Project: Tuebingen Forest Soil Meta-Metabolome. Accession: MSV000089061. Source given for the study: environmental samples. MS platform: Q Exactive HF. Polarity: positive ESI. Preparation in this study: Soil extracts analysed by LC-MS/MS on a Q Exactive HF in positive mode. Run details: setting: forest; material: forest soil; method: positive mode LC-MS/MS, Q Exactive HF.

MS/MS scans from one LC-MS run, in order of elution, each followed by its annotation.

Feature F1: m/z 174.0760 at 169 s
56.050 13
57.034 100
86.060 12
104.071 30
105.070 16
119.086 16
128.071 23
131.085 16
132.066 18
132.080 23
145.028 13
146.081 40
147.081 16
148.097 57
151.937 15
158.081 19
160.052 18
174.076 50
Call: The ion is C7H12NO4+. Estimated probability 0.98.
Peak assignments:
  m/z 56.050 C3H6N+
  m/z 57.034 C3H5O+
  m/z 86.060 C4H8NO+
  m/z 104.071 C4H10NO2+
  m/z 128.071 C6H10NO2+
  m/z 132.066 C5H10NO3+
  m/z 146.081 C6H12NO3+
  m/z 174.076 C7H12NO4+ precursor

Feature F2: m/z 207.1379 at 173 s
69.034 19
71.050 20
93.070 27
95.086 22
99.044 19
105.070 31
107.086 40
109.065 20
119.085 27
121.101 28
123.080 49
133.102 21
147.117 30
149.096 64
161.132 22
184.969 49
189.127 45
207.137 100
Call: The ion is C13H19O2+. Estimated probability 1.00.
Peak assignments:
  m/z 69.034 C4H5O+
  m/z 71.050 C4H7O+
  m/z 93.070 C7H9+
  m/z 95.086 C7H11+
  m/z 99.044 C5H7O2+
  m/z 105.070 C8H9+
  m/z 107.086 C8H11+
  m/z 109.065 C7H9O+
  m/z 119.085 C9H11+
  m/z 123.080 C8H11O+
  m/z 161.132 C12H17+
  m/z 189.127 C13H17O+
  m/z 207.137 C13H19O2+ precursor

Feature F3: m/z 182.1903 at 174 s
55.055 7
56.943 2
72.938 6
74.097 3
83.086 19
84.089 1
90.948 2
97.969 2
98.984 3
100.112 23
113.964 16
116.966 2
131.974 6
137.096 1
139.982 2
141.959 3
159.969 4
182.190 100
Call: The ion is C12H24N+. Likely class: Organonitrogen compounds. Estimated probability 1.00.
Peak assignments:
  m/z 55.055 C4H7+
  m/z 74.097 C4H12N+
  m/z 83.086 C6H11+
  m/z 100.112 C6H14N+
  m/z 182.190 C12H24N+ precursor

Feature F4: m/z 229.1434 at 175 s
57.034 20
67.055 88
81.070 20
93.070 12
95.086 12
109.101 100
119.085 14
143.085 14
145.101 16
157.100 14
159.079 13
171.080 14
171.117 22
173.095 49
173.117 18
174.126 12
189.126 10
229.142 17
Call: The ion is C12H21O4+. Estimated probability 0.91.
Peak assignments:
  m/z 57.034 C3H5O+
  m/z 67.055 C5H7+
  m/z 81.070 C6H9+
  m/z 93.070 C7H9+
  m/z 95.086 C7H11+
  m/z 109.101 C8H13+
  m/z 119.085 C9H11+
  m/z 143.085 C11H11+
  m/z 229.142 C12H21O4+ precursor

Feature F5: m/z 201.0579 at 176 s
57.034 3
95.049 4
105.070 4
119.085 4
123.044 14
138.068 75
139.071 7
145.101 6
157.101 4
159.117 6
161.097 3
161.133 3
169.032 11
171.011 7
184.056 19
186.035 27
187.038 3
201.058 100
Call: Ion C9H13O3S+, likely [M+H]+ of C9H12O3S; structure open. Estimated probability 0.95.
Peak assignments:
  m/z 57.034 C3H5O+
  m/z 95.049 C6H7O+
  m/z 105.070 C8H9+
  m/z 119.085 C9H11+
  m/z 123.044 C7H7O2+
  m/z 138.068 C8H10O2+•
  m/z 169.032 C8H9O2S+
  m/z 171.011 C7H7O3S+
  m/z 184.056 C9H12O2S+•
  m/z 186.035 C8H10O3S+•
  m/z 201.058 C9H13O3S+ precursor
